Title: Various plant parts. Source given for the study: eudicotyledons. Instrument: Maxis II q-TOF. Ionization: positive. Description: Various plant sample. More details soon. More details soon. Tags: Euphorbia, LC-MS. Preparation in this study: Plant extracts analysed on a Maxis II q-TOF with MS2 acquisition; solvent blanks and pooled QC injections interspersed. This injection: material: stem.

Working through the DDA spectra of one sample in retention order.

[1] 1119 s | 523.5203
Strong [> 50 %]: 465.4661 [C31H61O2+ (C2H6N2 lost)]
Medium [10–50 %]: 109.1030,197.1961,213.1873,111.1173 [C8H15+],139.1086
Weak [≤ 10 %]: 466.4589 [C30H60NO2+ (C3H7N lost)],179.1769,123.1132,362.3441,271.2410 [C20H31+],505.5289,203.1826,213.1812
Which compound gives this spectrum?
Composition C33H67N2O2+; not identified further. Another ion of the same compound would help confirm this. Estimated probability 0.93.

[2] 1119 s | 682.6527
Strong [> 50 %]: 409.3815 [C30H49+]
Medium [10–50 %]: 410.3845,191.1785 [C14H23+],205.1938 [C15H25+],203.1780 [C15H23+],239.0536,137.1320 [C10H17+],109.1010 [C8H13+]
Weak [≤ 10 %]: 217.1940 [C16H25+],259.2400 [C19H31+],95.0855 [C7H11+],149.1317,295.1160,177.1626 [C13H21+]
What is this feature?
Ion C46H84NO2+, likely [M+NH4]+ of C46H80O2; structure open. Estimated probability 0.93.

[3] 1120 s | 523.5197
Strong [> 50 %]: 465.4632 [C31H61O2+ (C2H6N2 lost)]
Medium [10–50 %]: 129.1274 [C8H17O+],111.1164 [C8H15+],466.4810,155.1045,163.1473,95.0865 [C7H11+],361.3525,109.1003 [C8H13+],141.1259,197.1873,203.1757 [C10H23N2O2+],121.0972,379.3576 [C25H47O2+]
What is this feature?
Composition C33H67N2O2+; not identified further. Another ion of the same compound would help confirm this. Estimated probability 0.94.

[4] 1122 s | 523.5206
Strong [> 50 %]: 465.4639 [C31H61O2+ (C2H6N2 lost)],129.1256
Medium [10–50 %]: 109.1018 [C8H13+],107.0863 [C8H11+],111.1198,466.4827,123.1180,130.1315,213.1828,379.3517
Weak [≤ 10 %]: 257.2257 [C19H29+],491.4781,139.1451,217.2027
What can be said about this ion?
Composition C33H67N2O2+; not identified further. Another ion of the same compound would help confirm this. Estimated probability 0.92.

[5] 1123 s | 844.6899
Strong [> 50 %]: 682.6316 [C42H84NO5+]
Medium [10–50 %]: 683.6354,664.6182 [C46H80O2+•],684.6388
Weak [≤ 10 %]: 844.6884 [precursor],665.6246 [C46H81O2+],280.2618 [C18H34NO+]
Identity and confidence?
Ion C48H94NO10+, likely [M+H]+ of C48H93NO10; structure open. Class: Sphingolipids. Estimated probability 0.95.

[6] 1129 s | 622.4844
Strong [> 50 %]: 271.2404 [C20H31+]
Medium [10–50 %]: 215.1788 [C16H23+],161.1315 [C12H17+],163.1465,149.1329,147.1173 [C11H15+],109.1005 [C8H13+],121.1009,135.1171,175.1472 [C13H19+],201.1620,189.1628 [C14H21+],177.1610,95.0863 [C7H11+]
Which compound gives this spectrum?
Ion C40H64NO4+, likely [M+NH4]+ of C40H60O4; structure open. Estimated probability 0.96.

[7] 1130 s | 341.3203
Strong [> 50 %]: 341.3187 [precursor]
Medium [10–50 %]: 163.1481,217.1944 [C16H25+],123.1172,149.1327,109.1012 [C8H13+],177.1611,95.0871,189.1650 [C14H21+],135.1148,121.1018,191.1792 [C14H23+],231.2065,203.1783 [C15H23+]
Which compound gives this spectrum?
Composition C25H41+; not identified further. Estimated probability 1.00.

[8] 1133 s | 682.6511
Strong [> 50 %]: 409.3828 [C30H49+]
Medium [10–50 %]: 191.1794 [C14H23+],205.1948 [C15H25+],410.3859,203.1798 [C15H23+]
Weak [≤ 10 %]: 109.1019 [C8H13+],217.1944 [C16H25+],137.1327 [C10H17+],149.1326,259.2406 [C19H31+],95.0864 [C7H11+],192.1835,177.1637 [C13H21+],219.2103 [C16H27+]
Best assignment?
Ion C46H84NO2+, likely [M+NH4]+ of C46H80O2; structure open. Estimated probability 0.94.

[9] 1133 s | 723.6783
Strong [> 50 %]: 409.3824 [C30H49+]
Medium [10–50 %]: 191.1792 [C14H23+],410.3849,205.1952 [C15H25+],203.1803 [C15H23+]
Weak [≤ 10 %]: 231.2104 [C17H27+],217.1967,219.2109 [C16H27+],95.0869,109.1002 [C8H13+],137.1308,149.1348,123.1146,317.2792
Best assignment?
Composition C48H87N2O2+; not identified further. Another ion of the same compound would help confirm this. Estimated probability 0.91.

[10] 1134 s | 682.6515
Strong [> 50 %]: 409.3827 [C30H49+]
Medium [10–50 %]: 205.1948 [C15H25+],191.1795 [C14H23+],410.3863,203.1793 [C15H23+],137.1322 [C10H17+],109.1015 [C8H13+]
Weak [≤ 10 %]: 217.1947 [C16H25+],95.0862 [C7H11+],149.1320,259.2412 [C19H31+],206.1977,192.1827,177.1638 [C13H21+]
What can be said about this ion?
Ion C46H84NO2+, likely [M+NH4]+ of C46H80O2; structure open. Estimated probability 0.94.

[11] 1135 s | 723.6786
Strong [> 50 %]: 409.3829 [C30H49+]
Medium [10–50 %]: 191.1793 [C14H23+],410.3854,205.1946 [C15H25+],203.1796 [C15H23+]
Weak [≤ 10 %]: 137.1313 [C10H17+],231.2089 [C17H27+],95.0879,219.2094 [C16H27+],149.1314,217.1982,135.1181,109.1001 [C8H13+],177.1651
Identity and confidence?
Composition C48H87N2O2+; not identified further. Another ion of the same compound would help confirm this. Estimated probability 0.90.

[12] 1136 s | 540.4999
Strong [> 50 %]: 165.1276 [C11H17O+],183.1375 [C11H19O2+]
Medium [10–50 %]: 147.1165 [C11H15+],123.1167,166.1308,184.1404
Weak [≤ 10 %]: 127.0755 [C7H11O2+],121.1012,148.1190,105.0707 [C8H9+],107.0866 [C8H11+],540.4987 [precursor]
What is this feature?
Composition C33H66NO4+; not identified further. Estimated probability 0.97.

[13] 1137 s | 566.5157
Strong [> 50 %]: 165.1275 [C11H17O+],183.1378 [C11H19O2+]
Medium [10–50 %]: 147.1169 [C11H15+],123.1169,166.1306
Weak [≤ 10 %]: 184.1407,127.0759 [C7H11O2+],105.0700 [C8H9+],566.5147 [precursor],148.1199,121.1018,107.0857 [C8H11+]
Identity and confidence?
Ion formula probably C35H68NO4+. Estimated probability 0.51.

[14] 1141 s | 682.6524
Strong [> 50 %]: 409.3824 [C30H49+],191.1793 [C14H23+]
Medium [10–50 %]: 205.1951 [C15H25+],410.3857,203.1792 [C15H23+],109.1014 [C8H13+],95.0862 [C7H11+],217.1942 [C16H25+],137.1325 [C10H17+]
Weak [≤ 10 %]: 259.2413 [C19H31+],149.1316,206.1978,192.1823,177.1629 [C13H21+]
What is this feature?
Ion C46H84NO2+, likely [M+NH4]+ of C46H80O2; structure open. Estimated probability 0.94.

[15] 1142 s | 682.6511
Strong [> 50 %]: 409.3825 [C30H49+]
Medium [10–50 %]: 191.1794 [C14H23+],205.1949 [C15H25+],410.3857,203.1790 [C15H23+],109.1011 [C8H13+]
Weak [≤ 10 %]: 137.1327 [C10H17+],217.1937 [C16H25+],95.0862 [C7H11+],192.1815,149.1321,206.1977,259.2421 [C19H31+],231.2095 [C17H27+]
Which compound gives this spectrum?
Ion C46H84NO2+, likely [M+NH4]+ of C46H80O2; structure open. Estimated probability 0.94.

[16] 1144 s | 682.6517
Strong [> 50 %]: 409.3823 [C30H49+]
Medium [10–50 %]: 191.1794 [C14H23+],205.1951 [C15H25+],410.3856,203.1792 [C15H23+],109.1013 [C8H13+]
Weak [≤ 10 %]: 217.1949 [C16H25+],137.1324 [C10H17+],95.0861 [C7H11+],149.1324,206.1978,192.1817,259.2410 [C19H31+],231.2103 [C17H27+]
Best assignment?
Ion C46H84NO2+, likely [M+NH4]+ of C46H80O2; structure open. Estimated probability 0.94.

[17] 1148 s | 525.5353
Strong [> 50 %]: 123.1177
Medium [10–50 %]: 111.1166 [C8H15+],141.1261 [C9H17O+],81.0709 [C6H9+],449.4666,391.3539,409.3797,507.5092,124.1197,98.1042,191.1859
Weak [≤ 10 %]: 367.3498,465.4730,410.3777
Best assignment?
Composition C33H69N2O2+; not identified further. Another ion of the same compound would help confirm this. Estimated probability 0.94.

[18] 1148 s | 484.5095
Strong [> 50 %]: 449.4706 [C31H61O+ (H2O + NH3 lost)],465.4654
Medium [10–50 %]: 450.4747,466.4677,409.3819,169.1582 [C11H21O+],239.2358 [C16H31O+],129.1269 [C8H17O+],111.1174 [C8H15+],95.0869
Weak [≤ 10 %]: 431.4591 [C31H59+ (2 H2O + NH3 lost)],183.1737 [C12H23O+],97.1014 [C7H13+],109.1008 [C8H13+]
Which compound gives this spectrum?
Ion C31H66NO2+, likely [M+NH4]+ of C31H62O2; structure open. Class: Fatty Acyls. Estimated probability 0.95.

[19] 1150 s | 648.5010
Strong [> 50 %]: 271.2406 [C20H31+],149.1321
Medium [10–50 %]: 215.1789 [C16H23+],121.1012,161.1314 [C12H17+],163.1478,109.1016 [C8H13+],175.1477 [C13H19+],107.0857 [C8H11+],177.1636 [C13H21+],189.1636 [C14H21+],119.0854 [C9H11+],135.1166,95.0864 [C7H11+]
Which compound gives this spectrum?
Ion C42H66NO4+, likely [M+NH4]+ of C42H62O4; structure open. Estimated probability 0.98.
Possible structures for C42H62O4 [M+NH4]+ (probability): C=CC1(C)CCC2C(=CCC3C(C)(COC(=O)C(=O)OCC4(C)CCCC5(C)C6CCC(C)(C=C)CC6=CCC45)CCCC23C)C1 (in silico), p=0.13; something else, p=0.87

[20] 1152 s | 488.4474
Strong [> 50 %]: 205.1945 [C15H25+],471.4182 [C32H55O2+ (NH3 lost)]
Medium [10–50 %]: 219.2098 [C16H27+],472.4207,109.1011 [C8H13+],193.1944 [C14H25+],123.1176,95.0866 [C7H11+],137.1329 [C10H17+],206.1980,191.1803 [C14H23+],163.1473,149.1331,488.4465 [precursor]
Which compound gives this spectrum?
Composition C32H58NO2+; not identified further. Estimated probability 1.00.

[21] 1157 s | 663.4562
Strong [> 50 %]: 663.4535 [precursor],607.3898 [C38H56O4P+ (C4H8 lost)]
Medium [10–50 %]: 551.3293 [C34H48O4P+],608.3932,495.2642 [C30H40O4P+],552.3300
Weak [≤ 10 %]: 609.3954,496.2660
What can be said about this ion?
Putatively Tris(2,4-di-tert-butylphenyl)phosphate (C42H63O4P, [M+H]+): CC(C)(C)c1ccc(OP(=O)(Oc2ccc(C(C)(C)C)cc2C(C)(C)C)Oc2ccc(C(C)(C)C)cc2C(C)(C)C)c(C(C)(C)C)c1 Regioisomers cannot be ruled out by MS2. Class: Organic acids and derivatives > Organic phosphoric acids and derivatives.

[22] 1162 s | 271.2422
Strong [> 50 %]: 271.2408 [precursor]
Medium [10–50 %]: 121.1008,147.1172 [C11H15+],161.1320 [C12H17+],215.1810,163.1479
Weak [≤ 10 %]: 201.1630 [C15H21+ (C5H10 lost)],149.1314,109.1017 [C8H13+],123.1163,135.1174,177.1660,133.0998,81.0697 [C6H9+]
Identity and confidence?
Composition C20H31+; not identified further. Estimated probability 1.00.

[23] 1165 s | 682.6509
Strong [> 50 %]: 409.3829 [C30H49+],191.1787 [C14H23+],205.1942 [C15H25+]
Medium [10–50 %]: 663.4534,664.4576,410.3862,203.1793 [C15H23+],607.3900,109.1011 [C8H13+],665.4593
Weak [≤ 10 %]: 95.0857 [C7H11+],206.1976,217.1936 [C16H25+],608.3934
What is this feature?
Ion C46H84NO2+, likely [M+NH4]+ of C46H80O2; structure open. Estimated probability 0.90.

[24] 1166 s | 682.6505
Strong [> 50 %]: 409.3821 [C30H49+],205.1944 [C15H25+],191.1789 [C14H23+]
Medium [10–50 %]: 663.4549,664.4557,410.3851,203.1797 [C15H23+],109.1014 [C8H13+],607.3890
Weak [≤ 10 %]: 665.4584,95.0865 [C7H11+],217.1954 [C16H25+],206.1980,219.2105 [C16H27+]
Annotation?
Ion C46H84NO2+, likely [M+NH4]+ of C46H80O2; structure open. Estimated probability 0.91.

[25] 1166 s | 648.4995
Strong [> 50 %]: 271.2409 [C20H31+]
Medium [10–50 %]: 149.1322,161.1318 [C12H17+],163.1477,109.1014 [C8H13+],215.1788 [C16H23+],121.1010,175.1476 [C13H19+],107.0856 [C8H11+],135.1169,95.0861 [C7H11+],177.1634 [C13H21+],201.1627 [C15H21+],189.1629 [C14H21+]
Annotation?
Ion C42H66NO4+, likely [M+NH4]+ of C42H62O4; structure open. Estimated probability 0.98.
Possible structures for C42H62O4 [M+NH4]+ (probability): C=CC1(C)CCC2C(=CCC3C(C)(COC(=O)C(=O)OCC4(C)CCCC5(C)C6CCC(C)(C=C)CC6=CCC45)CCCC23C)C1 (in silico), p=0.13; something else, p=0.87

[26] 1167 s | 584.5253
Strong [> 50 %]: 313.2737 [C19H37O3+],311.2563 [C19H35O3+]
Medium [10–50 %]: 549.4846 [C35H65O4+ (H2O + NH3 lost)],312.2605,314.2768,550.4918
Weak [≤ 10 %]: 237.2197 [C16H29O+]
Which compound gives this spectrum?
Fragments are those of a diacylglycerol. Mass fits DG 16:0_16:1, C35H66O5, as [M+NH4]+. Chain lengths come from the fragments; sn-positions and double-bond positions are open.

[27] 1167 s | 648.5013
Strong [> 50 %]: 271.2419 [C20H31+]
Medium [10–50 %]: 149.1323,163.1474,215.1786 [C16H23+],121.1009,109.1013 [C8H13+],175.1476 [C13H19+],177.1630 [C13H21+],161.1323 [C12H17+],95.0859 [C7H11+],135.1170,107.0852 [C8H11+],201.1633 [C15H21+],147.1171 [C11H15+]
What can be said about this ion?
Ion C42H66NO4+, likely [M+NH4]+ of C42H62O4; structure open. Estimated probability 0.98.
Possible structures for C42H62O4 [M+NH4]+ (probability): C=CC1(C)CCC2C(=CCC3C(C)(COC(=O)C(=O)OCC4(C)CCCC5(C)C6CCC(C)(C=C)CC6=CCC45)CCCC23C)C1 (in silico), p=0.13; something else, p=0.87

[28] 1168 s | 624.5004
Strong [> 50 %]: 271.2414 [C20H31+],215.1792 [C16H23+]
Medium [10–50 %]: 163.1484,175.1471 [C13H19+],161.1314 [C12H17+],149.1322,121.1006,135.1169,119.0859 [C9H11+],107.0856 [C8H11+],109.1014 [C8H13+],177.1633 [C13H21+],189.1631 [C14H21+],201.1638 [C15H21+]
Best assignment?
Ion C40H66NO4+, likely [M+NH4]+ of C40H62O4; structure open. Class: Prenol lipids. Estimated probability 0.94.

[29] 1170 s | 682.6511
Strong [> 50 %]: 409.3815 [C30H49+],205.1942 [C15H25+],191.1788 [C14H23+]
Medium [10–50 %]: 203.1791 [C15H23+],410.3842,109.1014 [C8H13+],663.4532,664.4546,95.0861 [C7H11+],217.1945 [C16H25+]
Weak [≤ 10 %]: 192.1815,219.2086,149.1312,177.1643 [C13H21+]
What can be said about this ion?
Ion C46H84NO2+, likely [M+NH4]+ of C46H80O2; structure open. Estimated probability 0.92.

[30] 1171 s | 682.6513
Strong [> 50 %]: 409.3820 [C30H49+],191.1789 [C14H23+],205.1939 [C15H25+]
Medium [10–50 %]: 410.3848,203.1787 [C15H23+],663.4538,664.4561,109.1009 [C8H13+]
Weak [≤ 10 %]: 95.0860 [C7H11+],177.1624 [C13H21+],217.1944 [C16H25+],149.1314,206.1963,219.2090 [C16H27+]
Identity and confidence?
Ion C46H84NO2+, likely [M+NH4]+ of C46H80O2; structure open. Estimated probability 0.92.
